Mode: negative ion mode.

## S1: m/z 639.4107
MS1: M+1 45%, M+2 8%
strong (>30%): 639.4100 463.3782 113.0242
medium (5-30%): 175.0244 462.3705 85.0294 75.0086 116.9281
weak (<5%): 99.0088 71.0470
The ion is C35H59O10-. Eluted at 5.3 min. Energy setting: 30.
Peaks: 75.0086 = C2H3O3-; 85.0294 = C4H5O2-; 99.0088 = C4H3O3-; 113.0242 = C5H5O3-; 175.0244 = C6H7O6-; 462.3705 = C29H50O4-•; 463.3782 = C29H51O4- (loss of C6H8O6); 639.4100 = C35H59O10- (precursor)

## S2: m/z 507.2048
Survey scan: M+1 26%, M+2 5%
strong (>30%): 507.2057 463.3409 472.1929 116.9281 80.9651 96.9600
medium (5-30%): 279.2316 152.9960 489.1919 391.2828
Unassigned. Eluted at 5.3 min. Energy setting: 30.

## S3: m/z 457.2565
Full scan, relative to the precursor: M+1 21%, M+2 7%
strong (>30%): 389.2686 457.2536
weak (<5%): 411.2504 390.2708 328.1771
The ion is C25H38NaO6-. Another ion of the same compound would help confirm this. Eluted at 5.3 min. Energy setting: 30.
Peaks: 389.2686 = C24H37O4- (loss of CHNaO2); 411.2504 = C24H36NaO4- (loss of CH2O2); 457.2536 = C25H38NaO6- (precursor)

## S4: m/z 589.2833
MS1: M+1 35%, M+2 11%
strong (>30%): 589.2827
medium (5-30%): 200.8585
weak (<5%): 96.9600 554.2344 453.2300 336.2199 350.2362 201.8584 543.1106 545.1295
Unassigned. Eluted at 5.4 min. Energy setting: 30.

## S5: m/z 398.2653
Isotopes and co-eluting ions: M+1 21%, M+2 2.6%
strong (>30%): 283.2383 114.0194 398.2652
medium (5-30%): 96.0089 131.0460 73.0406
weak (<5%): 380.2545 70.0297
The ion is C20H36N3O5-. Class: Carboxylic acids and derivatives. Eluted at 5.4 min. Energy setting: 30.
Peaks: 73.0406 = C2H5N2O-; 96.0089 = C4H2NO2-; 114.0194 = C4H4NO3-; 131.0460 = C4H7N2O3-; 283.2383 = C16H31N2O2- (loss of C4H5NO3); 380.2545 = C20H34N3O4- (loss of H2O); 398.2652 = C20H36N3O5- (precursor)

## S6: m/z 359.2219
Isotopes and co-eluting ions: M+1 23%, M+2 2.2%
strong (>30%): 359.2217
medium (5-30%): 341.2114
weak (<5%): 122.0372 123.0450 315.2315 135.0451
The ion is C22H31O4-. Eluted at 5.4 min. Energy setting: 30.
Peaks: 122.0372 = C7H6O2-•; 123.0450 = C7H7O2-; 135.0451 = C8H7O2-; 315.2315 = C21H31O2- (loss of CO2); 341.2114 = C22H29O3- (loss of H2O); 359.2217 = C22H31O4- (precursor)

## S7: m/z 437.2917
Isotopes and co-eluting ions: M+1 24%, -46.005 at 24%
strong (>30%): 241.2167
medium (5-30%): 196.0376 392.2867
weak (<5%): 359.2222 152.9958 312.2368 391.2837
Unassigned. Eluted at 5.4 min. Energy setting: 30.

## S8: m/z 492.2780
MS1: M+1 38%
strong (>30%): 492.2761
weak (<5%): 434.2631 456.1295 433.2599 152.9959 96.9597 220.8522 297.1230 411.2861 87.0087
No annotation. Eluted at 5.4 min. Energy setting: 30.

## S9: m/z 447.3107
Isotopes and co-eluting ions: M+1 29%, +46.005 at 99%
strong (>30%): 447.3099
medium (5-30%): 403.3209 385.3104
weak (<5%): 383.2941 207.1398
The ion is C27H43O5-. Class: Steroids and steroid derivatives. Eluted at 5.4 min. Energy setting: 30.
Peaks: 383.2941 = C26H39O2- (loss of CH2O2 + H2O); 385.3104 = C26H41O2- (loss of CH2O3); 403.3209 = C26H43O3- (loss of CO2); 447.3099 = C27H43O5- (precursor)

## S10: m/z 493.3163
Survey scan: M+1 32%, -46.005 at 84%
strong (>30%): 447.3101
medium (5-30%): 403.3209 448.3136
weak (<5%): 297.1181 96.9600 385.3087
The ion is C28H45O7-. Class: Steroids and steroid derivatives. Eluted at 5.4 min. Energy setting: 30.
Peaks: 403.3209 = C26H43O3- (loss of C2H2O4); 447.3101 = C27H43O5- (loss of CH2O2)

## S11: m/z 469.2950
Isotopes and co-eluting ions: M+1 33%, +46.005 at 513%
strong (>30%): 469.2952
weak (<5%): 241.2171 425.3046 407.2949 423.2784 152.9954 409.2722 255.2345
The ion is C29H41O5-. Eluted at 5.4 min. Energy setting: 30.
Peaks: 241.2171 = C15H29O2-; 407.2949 = C28H39O2- (loss of CH2O3); 425.3046 = C28H41O3- (loss of CO2); 469.2952 = C29H41O5- (precursor)

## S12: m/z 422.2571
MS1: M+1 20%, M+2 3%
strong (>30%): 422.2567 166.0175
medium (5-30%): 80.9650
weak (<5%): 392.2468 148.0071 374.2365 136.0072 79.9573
Likely formula C20H41NO6S ([M-H]-, ion C20H40NO6S-). Eluted at 5.4 min. Energy setting: 30.
Peaks: 80.9650 = HO3S-; 136.0072 = C3H6NO3S-; 148.0071 = C4H6NO3S-; 166.0175 = C4H8NO4S-; 374.2365 = C19H36NO4S- (loss of CH4O2); 392.2468 = C19H38NO5S- (loss of CH2O); 422.2567 = C20H40NO6S- (precursor)

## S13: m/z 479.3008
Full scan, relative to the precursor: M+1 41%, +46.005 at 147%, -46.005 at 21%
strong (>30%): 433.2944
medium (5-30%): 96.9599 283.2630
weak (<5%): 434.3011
The ion is C27H43O7-. Class: Steroids and steroid derivatives. Eluted at 5.5 min. Energy setting: 30.
Peaks: 283.2630 = C18H35O2- (loss of C9H8O5); 433.2944 = C26H41O5- (loss of CH2O2)

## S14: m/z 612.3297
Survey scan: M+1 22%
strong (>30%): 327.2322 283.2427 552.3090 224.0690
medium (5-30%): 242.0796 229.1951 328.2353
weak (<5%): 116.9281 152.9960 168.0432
lysophosphatidylcholine; LPC 22:6; C30H50NO7P; [M+HCOO]-. Eluted at 5.5 min. Energy setting: 30.
Peaks: 224.0690 = C7H15NO5P-; 229.1951 = C17H25-; 242.0796 = C7H17NO6P-; 283.2427 = C21H31-; 327.2322 = C22H31O2-; 552.3090 = C29H47NO7P- (loss of C2H4O2)

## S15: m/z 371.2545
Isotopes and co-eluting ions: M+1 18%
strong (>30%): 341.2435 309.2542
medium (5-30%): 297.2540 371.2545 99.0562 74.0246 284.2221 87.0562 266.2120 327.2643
The ion is C19H35N2O5-. Class: Carboxylic acids and derivatives. Eluted at 5.5 min. Energy setting: 30.
Peaks: 74.0246 = C2H4NO2-; 87.0562 = C3H7N2O-; 99.0562 = C4H7N2O-; 266.2120 = C16H28NO2- (loss of C3H7NO3); 284.2221 = C16H30NO3- (loss of C3H5NO2); 297.2540 = C17H33N2O2- (loss of C2H2O3); 309.2542 = C18H33N2O2- (loss of CH2O3); 327.2643 = C18H35N2O3- (loss of CO2); 341.2435 = C18H33N2O4- (loss of CH2O); 371.2545 = C19H35N2O5- (precursor)

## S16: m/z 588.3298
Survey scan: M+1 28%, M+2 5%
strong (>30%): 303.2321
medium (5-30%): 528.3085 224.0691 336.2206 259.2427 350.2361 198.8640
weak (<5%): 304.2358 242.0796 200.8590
Lipid: LPC 20:4 (C28H50NO7P, [M+HCOO]-). Eluted at 5.5 min. Energy setting: 30.
Peaks: 224.0691 = C7H15NO5P-; 242.0796 = C7H17NO6P-; 259.2427 = C19H31-; 303.2321 = C20H31O2-; 528.3085 = C27H47NO7P- (loss of C2H4O2)

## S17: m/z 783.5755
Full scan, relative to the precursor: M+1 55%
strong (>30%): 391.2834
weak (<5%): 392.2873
The ion is C48H79O8-. Class: Steroids and steroid derivatives. Eluted at 5.5 min. Energy setting: 30.
Peaks: 391.2834 = C24H39O4-

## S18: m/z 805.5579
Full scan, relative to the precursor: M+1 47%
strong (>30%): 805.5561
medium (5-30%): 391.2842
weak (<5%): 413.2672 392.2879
The ion is C48H78NaO8-. Another ion of the same compound would help confirm this. Eluted at 5.5 min. Energy setting: 30.
Peaks: 391.2842 = C24H39O4-; 413.2672 = C24H38NaO4-; 805.5561 = C48H78NaO8- (precursor)

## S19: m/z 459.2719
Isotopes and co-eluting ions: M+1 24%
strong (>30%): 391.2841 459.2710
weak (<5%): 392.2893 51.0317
The ion is C25H40NaO6-. Another ion of the same compound would help confirm this. Eluted at 5.5 min. Energy setting: 30.
Peaks: 391.2841 = C24H39O4- (loss of CHNaO2); 459.2710 = C25H40NaO6- (precursor)

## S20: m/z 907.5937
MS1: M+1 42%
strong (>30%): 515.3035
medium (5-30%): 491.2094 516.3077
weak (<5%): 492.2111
Unknown. Eluted at 5.5 min. Energy setting: 30.

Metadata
Sample origin: Mus musculus
Acquired on: Thermo Orbitrap Exploris 120
Preparation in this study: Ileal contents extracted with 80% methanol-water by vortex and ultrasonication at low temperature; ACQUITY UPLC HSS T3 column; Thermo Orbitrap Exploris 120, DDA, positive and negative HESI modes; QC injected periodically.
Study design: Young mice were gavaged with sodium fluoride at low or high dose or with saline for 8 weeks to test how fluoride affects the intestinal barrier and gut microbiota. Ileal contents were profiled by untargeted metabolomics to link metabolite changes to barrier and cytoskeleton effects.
Extract: 80% methanol-water
Treatment: saline control (gavage)
Time: 8 weeks
Material: ileal contents
Dose: 0 mg/kg
Strain: C57BL/6J
Dataset: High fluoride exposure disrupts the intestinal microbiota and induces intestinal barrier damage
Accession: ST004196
